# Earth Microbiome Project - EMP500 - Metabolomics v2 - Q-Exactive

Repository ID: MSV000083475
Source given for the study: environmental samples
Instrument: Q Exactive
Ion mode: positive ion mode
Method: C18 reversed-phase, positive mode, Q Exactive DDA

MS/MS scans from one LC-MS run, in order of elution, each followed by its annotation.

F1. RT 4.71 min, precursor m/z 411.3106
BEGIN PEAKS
• 57.0704 (55) [C4H9+]
• 67.0546 (60) [C5H7+]
• 79.0545 (30) [C6H7+]
• 81.0700 (92) [C6H9+]
• 93.0699 (57) [C7H9+]
• 95.0855 (100) [C7H11+]
• 105.0699 (27) [C8H9+]
• 107.0855 (39) [C8H11+]
• 109.1012 (50) [C8H13+]
• 119.0856 (38) [C9H11+]
• 121.1011 (73)
• 131.0855 (38)
• 133.1012 (45)
• 135.1168 (72)
• 145.1011 (28)
• 147.1167 (26)
• 169.1586 (29) [C11H21O+]
• 173.1324 (33) [C13H17+]
• 187.1480 (28) [C14H19+]
• 311.2731 (30) [C23H35+]
• 329.2836 (26) [C23H37O+ (CH6O4 lost)]
• 347.2944 (89) [C23H39O2+ (CH2O2 + H2O lost)]
END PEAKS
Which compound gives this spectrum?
C24H43O5+; most likely C24H42O5 as [M+H]+. No structure assigned. Likely class: Fatty Acyls. (p = 0.78)

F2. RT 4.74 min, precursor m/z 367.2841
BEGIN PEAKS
• 57.0704 (90)
• 67.0546 (75) [C5H7+]
• 69.0702 (35) [C5H9+]
• 71.0859 (63)
• 81.0700 (100) [C6H9+]
• 91.0543 (47) [C7H7+]
• 93.0700 (57) [C7H9+]
• 95.0855 (88) [C7H11+]
• 105.0700 (44) [C8H9+]
• 107.0856 (45) [C8H11+]
• 109.1012 (55) [C8H13+]
• 119.0855 (82) [C9H11+]
• 121.1011 (64)
• 133.1011 (75)
• 137.0960 (58) [C9H13O+]
• 141.1274 (47)
• 175.1117 (34)
• 183.1744 (54)
• 275.2008 (38)
• 293.2109 (48) [C18H29O3+ (C4H10O lost)]
• 331.2632 (98) [C22H35O2+ (2 H2O lost)]
• 349.2741 (91) [C22H37O3+ (H2O lost)]
END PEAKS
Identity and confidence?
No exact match. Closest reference: FA 18:2;O3 ([M+H-H2O]+ 311.2217), shifted by +56.0626 (+C4H8). That gives C22H39O4+. The link is tentative.

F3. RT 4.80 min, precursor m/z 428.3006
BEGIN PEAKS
• 71.0859 (2)
• 86.0601 (33) [C4H8NO+]
• 87.0441 (17) [C4H7O2+]
• 95.0855 (5) [C7H11+]
• 98.0600 (20) [C5H8NO+]
• 104.0706 (5) [C4H10NO2+]
• 112.0755 (3)
• 126.0548 (7) [C6H8NO2+]
• 130.1226 (12) [C7H16NO+]
• 149.0960 (4) [C10H13O+]
• 184.1330 (4) [C10H18NO2+]
• 186.1489 (3)
• 198.1487 (94) [C11H20NO2+]
• 216.1594 (100) [C11H22NO3+]
• 224.1643 (3)
• 228.1589 (3)
• 252.1594 (17) [C14H22NO3+]
• 272.1855 (2)
• 302.1961 (28) [C15H28NO5+]
• 314.1953 (3)
• 410.2897 (3)
• 428.2988 (7) [C23H42NO6+ precursor]
END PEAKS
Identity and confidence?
Ion formula probably C23H42NO6+. (p = 0.81)

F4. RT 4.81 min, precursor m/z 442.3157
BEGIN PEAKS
• 67.0546 (9) [C5H7+]
• 71.0858 (10) [C5H11+]
• 81.0701 (11) [C6H9+]
• 86.0601 (22) [C4H8NO+]
• 87.0442 (23) [C4H7O2+]
• 95.0855 (11) [C7H11+]
• 98.0600 (45) [C5H8NO+]
• 99.0804 (10) [C6H11O+]
• 104.0707 (17) [C4H10NO2+]
• 109.1012 (11) [C8H13+]
• 112.0757 (16) [C6H10NO+]
• 116.0706 (31) [C5H10NO2+]
• 118.0862 (28) [C5H12NO2+]
• 130.0863 (14) [C6H12NO2+]
• 151.1120 (10) [C10H15O+]
• 198.1487 (19) [C11H20NO2+]
• 228.1596 (33) [C12H22NO3+]
• 293.2109 (18) [C18H29O3+]
• 321.2422 (32) [C20H33O3+]
• 328.2117 (24) [C17H30NO5+]
• 424.3083 (11)
• 442.3183 (100) [C24H44NO6+ precursor]
END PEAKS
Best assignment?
Ion formula probably C24H44NO6+. (p = 0.70)

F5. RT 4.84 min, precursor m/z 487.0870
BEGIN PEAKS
• 85.0285 (8) [C4H5O2+]
• 93.0699 (2)
• 95.0852 (3)
• 97.1010 (3)
• 109.1013 (3)
• 118.0861 (2)
• 133.1010 (3)
• 151.1111 (3)
• 211.0387 (5) [C13H7O3+]
• 239.0338 (25)
• 241.0491 (2)
• 267.0287 (66)
• 269.0439 (3)
• 285.0393 (74) [C15H9O6+]
• 293.0443 (2)
• 299.0547 (5) [C16H11O6+]
• 321.0394 (77)
• 325.0689 (2)
• 339.0499 (100) [C18H11O7+]
• 353.0656 (45) [C19H13O7+]
• 357.0602 (13) [C18H13O8+]
• 371.0759 (9) [C19H15O8+]
END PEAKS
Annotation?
Composition C23H19O12+; not identified further. Likely class: Depsides and depsidones. (p = 0.95)

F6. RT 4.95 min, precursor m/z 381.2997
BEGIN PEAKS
• 57.0703 (65) [C4H9+]
• 67.0546 (46) [C5H7+]
• 71.0858 (25) [C5H11+]
• 81.0700 (71) [C6H9+]
• 91.0542 (29) [C7H7+]
• 93.0699 (42) [C7H9+]
• 95.0855 (58) [C7H11+]
• 105.0698 (38) [C8H9+]
• 107.0855 (33) [C8H11+]
• 109.1012 (42) [C8H13+]
• 119.0855 (49) [C9H11+]
• 121.1011 (40)
• 127.1118 (27)
• 131.0855 (28)
• 133.1011 (79)
• 135.1166 (27)
• 141.1272 (23)
• 147.1166 (35)
• 229.1431 (24)
• 327.2680 (22)
• 345.2787 (100) [C23H37O2+ (2 H2O lost)]
• 363.2892 (77)
END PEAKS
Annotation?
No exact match. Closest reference: FA 20:3;O2 ([M+H]+ 339.2530), shifted by +42.0470 (+C3H6). Ion C23H41O4+, neutral C23H40O4. The scaffold is a hypothesis.

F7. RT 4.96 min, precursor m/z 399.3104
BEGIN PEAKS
• 67.0546 (67) [C5H7+]
• 69.0702 (24) [C5H9+]
• 71.0858 (28) [C5H11+]
• 81.0700 (57) [C6H9+]
• 83.0856 (29) [C6H11+]
• 93.0699 (30) [C7H9+]
• 95.0855 (41) [C7H11+]
• 97.1012 (39) [C7H13+]
• 107.0856 (28) [C8H11+]
• 109.1012 (100) [C8H13+]
• 119.0855 (29) [C9H11+]
• 121.1011 (26)
• 125.0961 (38) [C8H13O+]
• 133.1012 (37)
• 139.1117 (24) [C9H15O+]
• 147.1168 (30)
• 171.1378 (26) [C10H19O2+]
• 173.1171 (34) [C9H17O3+]
• 229.1431 (51) [C12H21O4+]
• 293.2107 (24)
• 345.2791 (35) [C23H37O2+ (3 H2O lost)]
• 363.2892 (31) [C23H39O3+ (2 H2O lost)]
END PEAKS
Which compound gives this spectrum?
Composition C23H43O5+; not identified further. This ion alone may not settle the call. (p = 0.97)

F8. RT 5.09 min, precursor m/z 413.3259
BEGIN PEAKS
• 57.0703 (46)
• 67.0546 (35) [C5H7+]
• 81.0700 (61) [C6H9+]
• 91.0542 (22) [C7H7+]
• 93.0699 (37) [C7H9+]
• 95.0855 (54) [C7H11+]
• 105.0699 (28) [C8H9+]
• 107.0855 (35) [C8H11+]
• 109.1011 (32) [C8H13+]
• 119.0855 (35) [C9H11+]
• 121.1011 (42)
• 131.0854 (27)
• 133.1011 (44)
• 135.1166 (28)
• 147.1167 (41)
• 161.1324 (25) [C12H17+]
• 169.1586 (23)
• 185.1323 (23) [C14H17+]
• 207.1380 (25) [C13H19O2+]
• 341.2835 (24) [C24H37O+ (H8O4 lost)]
• 359.2943 (100) [C24H39O2+ (3 H2O lost)]
• 377.3048 (35) [C24H41O3+ (2 H2O lost)]
END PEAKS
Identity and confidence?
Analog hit: 13,14-dihydro Prostaglandin F1-alpha | CCCCCC(O)CCC1C(O)CC(O)C1CCCCCCC(=O)O | [M+H]+ | delta +54.0470 | +C4H6. That gives C24H44O5 ([M+H]+). Treat the relationship as a lead only.

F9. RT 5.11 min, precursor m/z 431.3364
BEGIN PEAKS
• 57.0704 (49) [C4H9+]
• 67.0546 (40) [C5H7+]
• 81.0700 (61) [C6H9+]
• 91.0541 (26) [C7H7+]
• 93.0699 (43) [C7H9+]
• 95.0855 (62) [C7H11+]
• 105.0700 (31) [C8H9+]
• 107.0854 (43) [C8H11+]
• 109.1012 (38) [C8H13+]
• 119.0854 (38) [C9H11+]
• 121.1011 (43)
• 131.0854 (27)
• 133.1012 (53)
• 135.1168 (26)
• 145.1014 (24)
• 147.1168 (67)
• 185.1322 (26) [C14H17+]
• 189.1274 (26) [C13H17O+]
• 207.1381 (26) [C13H19O2+]
• 341.2835 (33) [C24H37O+ (H10O5 lost)]
• 359.2945 (100) [C24H39O2+ (H8O4 lost)]
• 377.3043 (42) [C24H41O3+ (3 H2O lost)]
END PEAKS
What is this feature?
C24H47O6+; most likely C24H46O6 as [M+H]+. No structure assigned. (p = 0.98)

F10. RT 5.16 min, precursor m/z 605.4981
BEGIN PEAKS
• 67.0546 (55) [C5H7+]
• 79.0542 (29) [C6H7+]
• 81.0700 (93) [C6H9+]
• 83.0856 (19) [C6H11+]
• 91.0541 (16) [C7H7+]
• 93.0699 (43) [C7H9+]
• 95.0855 (100) [C7H11+]
• 97.1011 (24) [C7H13+]
• 105.0697 (19) [C8H9+]
• 107.0854 (28) [C8H11+]
• 109.1011 (54) [C8H13+]
• 119.0854 (21) [C9H11+]
• 121.1011 (77)
• 123.1163 (28) [C9H15+]
• 133.1009 (22)
• 135.1167 (49)
• 145.1011 (15)
• 149.1325 (36) [C11H17+]
• 333.2054 (22)
• 497.4352 (21)
• 515.4468 (21) [C34H59O3+ (H10O5 lost)]
• 533.4559 (16) [C34H61O4+ (H8O4 lost)]
END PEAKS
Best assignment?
C34H69O8+; most likely C34H68O8 as [M+H]+. No structure assigned. (p = 0.91)

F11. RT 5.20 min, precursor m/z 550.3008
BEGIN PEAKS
• 57.0340 (1)
• 70.0654 (2)
• 79.0544 (2)
• 86.0602 (1)
• 93.0701 (2)
• 97.0285 (2)
• 98.0600 (92)
• 103.0390 (2)
• 125.0234 (2)
• 126.0549 (97)
• 140.0706 (1)
• 168.0655 (100) [C8H10NO3+]
• 186.0761 (26) [C8H12NO4+]
• 210.0757 (1)
• 228.0869 (3)
• 305.2122 (2)
• 333.2064 (3)
• 550.2996 (1) [C29H44NO9+ precursor]
END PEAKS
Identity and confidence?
Precursor ion composition C29H44NO9+; no structure assigned.

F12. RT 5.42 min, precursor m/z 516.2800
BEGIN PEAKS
• 67.0546 (18) [C5H7+]
• 81.0701 (18) [C6H9+]
• 91.0542 (17) [C7H7+]
• 93.0699 (23) [C7H9+]
• 95.0855 (29) [C7H11+]
• 105.0698 (21) [C8H9+]
• 107.0855 (19) [C8H11+]
• 119.0855 (26) [C9H11+]
• 121.1011 (23)
• 133.1010 (48)
• 135.0801 (21) [C9H11O+]
• 135.1170 (23)
• 145.1009 (17)
• 147.0803 (20) [C10H11O+]
• 147.1166 (49)
• 157.1013 (23) [C12H13+]
• 171.1168 (42) [C13H15+]
• 189.1636 (56) [C14H21+]
• 203.1797 (25) [C15H23+]
• 213.1638 (91) [C16H21+]
• 231.1743 (100) [C16H23O+]
• 236.1489 (41) [C10H22NO5+]
END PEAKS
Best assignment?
Composition C25H42NO10+; not identified further. (p = 0.99)

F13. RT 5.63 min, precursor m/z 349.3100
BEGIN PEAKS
• 57.0704 (53) [C4H9+]
• 67.0546 (56) [C5H7+]
• 69.0702 (29) [C5H9+]
• 71.0858 (15) [C5H11+]
• 79.0544 (18) [C6H7+]
• 81.0700 (92) [C6H9+]
• 83.0856 (23) [C6H11+]
• 85.0649 (15) [C5H9O+]
• 93.0699 (34) [C7H9+]
• 95.0855 (93) [C7H11+]
• 97.0648 (16) [C6H9O+]
• 107.0855 (30) [C8H11+]
• 109.1011 (43) [C8H13+]
• 119.0855 (15) [C9H11+]
• 121.1011 (41)
• 123.1167 (18) [C9H15+]
• 127.1116 (24) [C8H15O+]
• 133.1011 (16)
• 135.1167 (29)
• 147.1167 (16)
• 331.2989 (23)
• 349.3096 (100) [C23H41O2+ precursor]
END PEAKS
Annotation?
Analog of FA 18:2; mass difference +68.0626, +C5H8. Ion C23H41O2+, neutral C23H40O2. The formula is firmer than the structure.

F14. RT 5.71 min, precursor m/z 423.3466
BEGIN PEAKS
• 57.0704 (28) [C4H9+]
• 67.0546 (51) [C5H7+]
• 69.0702 (30) [C5H9+]
• 71.0859 (35) [C5H11+]
• 81.0700 (92) [C6H9+]
• 83.0857 (29) [C6H11+]
• 91.0541 (34) [C7H7+]
• 93.0699 (46) [C7H9+]
• 95.0855 (100) [C7H11+]
• 105.0698 (47) [C8H9+]
• 107.0855 (45) [C8H11+]
• 109.1012 (45) [C8H13+]
• 119.0855 (56) [C9H11+]
• 121.1011 (58)
• 131.0855 (39)
• 133.1011 (63)
• 135.1167 (33)
• 147.1168 (65)
• 161.1322 (28)
• 185.1324 (31)
• 387.3257 (96) [C26H43O2+ (2 H2O lost)]
• 405.3361 (33)
END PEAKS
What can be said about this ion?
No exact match. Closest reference: FA 20:3;O2 ([M+H]+ 339.2530), shifted by +84.0939 (+C6H12). Formula C26H46O4, [M+H]+. Treat the relationship as a lead only.

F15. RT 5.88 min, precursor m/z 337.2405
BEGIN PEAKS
• 55.0547 (39) [C4H7+]
• 57.0339 (28) [C3H5O+]
• 67.0546 (69) [C5H7+]
• 69.0702 (54) [C5H9+]
• 79.0544 (22) [C6H7+]
• 81.0700 (100) [C6H9+]
• 83.0856 (54) [C6H11+]
• 93.0699 (33) [C7H9+]
• 95.0855 (93) [C7H11+]
• 97.1012 (65) [C7H13+]
• 107.0855 (36) [C8H11+]
• 109.1011 (60) [C8H13+]
• 121.1011 (27)
• 123.1167 (31) [C9H15+]
• 125.0961 (43) [C8H13O+]
• 133.1008 (17)
• 135.1167 (16)
• 165.1273 (19) [C11H17O+]
• 189.1121 (16) [C9H17O4+]
• 263.2369 (19)
• 319.2267 (55)
• 337.2360 (57)
END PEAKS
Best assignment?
Ion C17H37O4S+; neutral C17H36O4S, RDBE 0; structure open.

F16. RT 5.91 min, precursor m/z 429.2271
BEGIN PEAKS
• 57.0340 (65) [C3H5O+]
• 67.0546 (38) [C5H7+]
• 79.0544 (52) [C6H7+]
• 81.0336 (45) [C5H5O+]
• 81.0700 (44) [C6H9+]
• 91.0542 (49) [C7H7+]
• 93.0699 (55) [C7H9+]
• 95.0855 (34) [C7H11+]
• 103.0390 (66) [C4H7O3+]
• 105.0699 (53) [C8H9+]
• 107.0855 (34) [C8H11+]
• 117.0698 (44) [C9H9+]
• 119.0855 (42) [C9H11+]
• 129.0696 (35) [C10H9+]
• 131.0855 (47)
• 133.1011 (33)
• 143.0855 (35) [C11H11+]
• 145.1011 (43)
• 157.1012 (31) [C12H13+]
• 169.1009 (35) [C13H13+]
• 309.1846 (33) [C21H25O2+]
• 429.2274 (100) [C25H33O6+ precursor]
END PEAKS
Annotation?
Composition C25H33O6+; not identified further. (p = 0.98)

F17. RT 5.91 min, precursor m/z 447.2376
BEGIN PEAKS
• 57.0340 (22) [C3H5O+]
• 67.0546 (34) [C5H7+]
• 69.0338 (77) [C4H5O+]
• 79.0544 (49) [C6H7+]
• 81.0701 (32) [C6H9+]
• 91.0543 (32) [C7H7+]
• 93.0699 (57) [C7H9+]
• 95.0855 (32) [C7H11+]
• 97.0284 (41) [C5H5O2+]
• 103.0390 (25) [C4H7O3+]
• 105.0699 (32) [C8H9+]
• 107.0855 (26) [C8H11+]
• 119.0855 (31) [C9H11+]
• 121.1012 (32)
• 125.0233 (100) [C6H5O3+]
• 131.0855 (25)
• 133.1011 (31)
• 145.1012 (22)
• 147.1168 (23)
• 171.1167 (18) [C13H15+]
• 189.1637 (23) [C14H21+]
• 447.2372 (25) [C25H35O7+ precursor]
END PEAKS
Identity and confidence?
Composition C25H35O7+; not identified further. (p = 1.00)

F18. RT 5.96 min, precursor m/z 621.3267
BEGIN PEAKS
• 67.0546 (19) [C5H7+]
• 69.0338 (42) [C4H5O+]
• 81.0336 (37) [C5H5O+]
• 81.0700 (28) [C6H9+]
• 85.0284 (16) [C4H5O2+]
• 93.0699 (21) [C7H9+]
• 95.0855 (23) [C7H11+]
• 97.0284 (100) [C5H5O2+]
• 105.0702 (14) [C8H9+]
• 107.0855 (16) [C8H11+]
• 109.0284 (19) [C6H5O2+]
• 119.0856 (20) [C9H11+]
• 121.1012 (19)
• 125.0234 (16) [C6H5O3+]
• 127.0390 (26) [C6H7O3+]
• 131.0854 (16)
• 145.1010 (14)
• 159.1168 (16) [C12H15+]
• 173.0443 (20) [C7H9O5+]
• 233.0780 (15)
• 339.2314 (13) [C23H31O2+]
• 367.2259 (14) [C24H31O3+]
END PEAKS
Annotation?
Ion formula probably C33H49O11+. (p = 0.77)

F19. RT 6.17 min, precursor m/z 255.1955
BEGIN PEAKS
• 57.0340 (87) [C3H5O+]
• 67.0546 (51) [C5H7+]
• 69.0702 (21) [C5H9+]
• 71.0494 (75) [C4H7O+]
• 79.0544 (22) [C6H7+]
• 81.0700 (87) [C6H9+]
• 83.0856 (19) [C6H11+]
• 85.0648 (100) [C5H9O+]
• 91.0542 (16) [C7H7+]
• 93.0699 (66) [C7H9+]
• 95.0855 (50) [C7H11+]
• 97.0647 (17) [C6H9O+]
• 107.0855 (28) [C8H11+]
• 111.0804 (13) [C7H11O+]
• 117.0697 (18) [C9H9+]
• 121.1011 (18)
• 131.0855 (18)
• 133.1011 (22)
• 135.1167 (53)
• 149.1324 (53) [C11H17+]
• 159.1168 (61) [C12H15+ (C3H12O3 lost)]
• 177.1274 (28) [C12H17O+ (C3H10O2 lost)]
END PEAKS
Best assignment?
Composition C15H27O3+; not identified further. (p = 0.99)

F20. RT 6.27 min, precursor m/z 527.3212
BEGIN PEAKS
• 57.0340 (27) [C3H5O+]
• 67.0546 (80) [C5H7+]
• 69.0338 (47) [C4H5O+]
• 69.0702 (41) [C5H9+]
• 81.0337 (58) [C5H5O+]
• 81.0700 (100) [C6H9+]
• 83.0856 (33) [C6H11+]
• 85.0285 (64) [C4H5O2+]
• 93.0700 (28) [C7H9+]
• 95.0855 (88) [C7H11+]
• 97.0285 (44) [C5H5O2+]
• 99.0441 (25) [C5H7O2+]
• 101.0233 (36) [C4H5O3+]
• 107.0857 (26) [C8H11+]
• 109.0285 (27) [C6H5O2+]
• 109.1012 (54) [C8H13+]
• 121.1013 (28)
• 123.1168 (26) [C9H15+]
• 127.0389 (64) [C6H7O3+]
• 135.1168 (24)
• 173.0442 (30) [C7H9O5+]
• 337.2738 (85) [C21H37O3+]
END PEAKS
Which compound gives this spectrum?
Composition C28H47O9+; not identified further. (p = 0.93)

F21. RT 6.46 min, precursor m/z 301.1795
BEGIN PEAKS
• 81.0700 (3)
• 117.0700 (2) [C9H9+]
• 119.0853 (3) [C9H11+]
• 145.1012 (4)
• 157.1006 (3) [C12H13+]
• 159.1168 (8) [C12H15+]
• 171.0806 (3) [C12H11O+]
• 173.0961 (20) [C12H13O+]
• 177.1271 (3)
• 187.1119 (3) [C13H15O+]
• 189.0911 (3) [C12H13O2+]
• 191.1064 (4)
• 199.1112 (3) [C14H15O+]
• 213.1273 (3)
• 223.1479 (3) [C17H19+ (C2H6O3 lost)]
• 237.1636 (6) [C18H21+ (CH2O2 + H2O lost)]
• 241.1592 (3) [C17H21O+ (C2H4O2 lost)]
• 245.1163 (3)
• 255.1739 (8) [C18H23O+ (CH2O2 lost)]
• 265.1587 (16) [C19H21O+ (2 H2O lost)]
• 283.1692 (28) [C19H23O2+ (H2O lost)]
• 301.1799 (100) [C19H25O3+ precursor]
END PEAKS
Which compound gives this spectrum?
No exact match. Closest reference: 5,9-dimethyltetracyclo[11.2.1.0,.0,]hexadecane-5,14-dicarboxylic acid, CC1(C(=O)O)CCCC2(C)C3CCC4CC3(CCC12)CC4C(=O)O ([M+H-H2O]+ 317.2111), shifted by -16.0313 (-CH4). That gives C19H25O3+. The scaffold is a hypothesis.

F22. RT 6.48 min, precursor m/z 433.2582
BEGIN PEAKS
• 57.0340 (39) [C3H5O+]
• 67.0546 (45) [C5H7+]
• 69.0702 (26) [C5H9+]
• 79.0543 (33) [C6H7+]
• 81.0336 (34) [C5H5O+]
• 81.0700 (61) [C6H9+]
• 91.0542 (28) [C7H7+]
• 93.0699 (44) [C7H9+]
• 95.0855 (47) [C7H11+]
• 103.0388 (41) [C4H7O3+]
• 105.0699 (31) [C8H9+]
• 107.0854 (29) [C8H11+]
• 109.0283 (25) [C6H5O2+]
• 119.0854 (30) [C9H11+]
• 121.1010 (28)
• 131.0854 (33)
• 135.1168 (24)
• 145.1013 (26)
• 313.2154 (31) [C21H29O2+]
• 341.2107 (47) [C22H29O3+ (C3H8O3 lost)]
• 359.2211 (25) [C22H31O4+ (C3H6O2 lost)]
• 433.2562 (100) [C25H37O6+ precursor]
END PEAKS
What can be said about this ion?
Composition C25H37O6+; not identified further. (p = 0.99)

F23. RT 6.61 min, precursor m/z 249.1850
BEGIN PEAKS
• 55.0547 (29) [C4H7+]
• 67.0546 (63) [C5H7+]
• 69.0702 (59) [C5H9+]
• 79.0544 (42) [C6H7+]
• 81.0336 (62) [C5H5O+]
• 81.0700 (84) [C6H9+]
• 93.0699 (60) [C7H9+]
• 95.0491 (52) [C6H7O+]
• 95.0855 (60) [C7H11+]
• 105.0699 (31) [C8H9+]
• 107.0855 (56) [C8H11+]
• 109.1012 (44) [C8H13+]
• 119.0855 (32) [C9H11+]
• 121.1011 (49)
• 133.1011 (52)
• 135.1167 (34)
• 137.0597 (45)
• 147.1167 (36)
• 151.1117 (69) [C10H15O+ (C6H10O lost)]
• 189.1637 (60)
• 231.1747 (25)
• 249.1849 (100) [C16H25O2+ precursor]
END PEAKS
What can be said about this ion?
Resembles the [M+H-H2O]+ spectrum of FA 18:3;O (m/z 277.2162); the precursor differs by -C2H4. That gives C16H25O2+. The scaffold is a hypothesis.

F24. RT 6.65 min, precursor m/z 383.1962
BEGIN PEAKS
• 55.0549 (1)
• 57.0707 (2)
• 67.0546 (6) [C5H7+]
• 69.0339 (1)
• 69.0706 (3)
• 81.0701 (3)
• 83.0496 (2)
• 83.0860 (2)
• 93.0703 (2)
• 95.0859 (2)
• 97.1019 (1)
• 107.0860 (2)
• 109.1012 (10) [C8H13+]
• 119.0862 (2)
• 129.0551 (2)
• 131.0859 (2)
• 159.1170 (1)
• 173.1177 (2)
• 329.2091 (2)
• 347.2192 (100) [C19H32NaO4+ (HCl lost)]
• 365.2841 (2)
• 383.1959 (28) [C19H33ClNaO4+ precursor]
END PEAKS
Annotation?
C19H33ClNaO4+; most likely C19H33ClO4 as [M+Na]+. No structure assigned. (p = 0.97)

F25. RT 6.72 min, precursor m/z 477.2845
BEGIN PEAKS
• 57.0340 (27) [C3H5O+]
• 67.0546 (79) [C5H7+]
• 69.0338 (85) [C4H5O+]
• 69.0701 (35) [C5H9+]
• 79.0544 (55) [C6H7+]
• 81.0700 (100) [C6H9+]
• 91.0543 (29) [C7H7+]
• 93.0699 (86) [C7H9+]
• 95.0855 (85) [C7H11+]
• 97.0284 (51) [C5H5O2+]
• 105.0700 (37) [C8H9+]
• 107.0855 (51) [C8H11+]
• 109.1012 (40) [C8H13+]
• 119.0855 (42) [C9H11+]
• 121.1011 (50)
• 125.0233 (90) [C6H5O3+]
• 131.0855 (37)
• 133.1012 (36)
• 135.1167 (30)
• 145.1011 (32)
• 147.1169 (25)
• 159.1167 (25) [C12H15+]
END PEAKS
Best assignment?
Ion formula probably C27H41O7+. (p = 0.53).
Chance of each structure: Butyrolactol B, CC(C)CCC=CC=CCCC=CC=CCC(C)C(O)C(O)C(O)C(O)C(O)C1OC(=O)C(O)C1O as [M+H-2H2O]+: 11% | CCC=CCC=CCC=CCCCCCCCC(=O)OC1=C(O)C(C2COC(C)(C)O2)OC1=O as [M+H]+: 7% | not listed: 82%
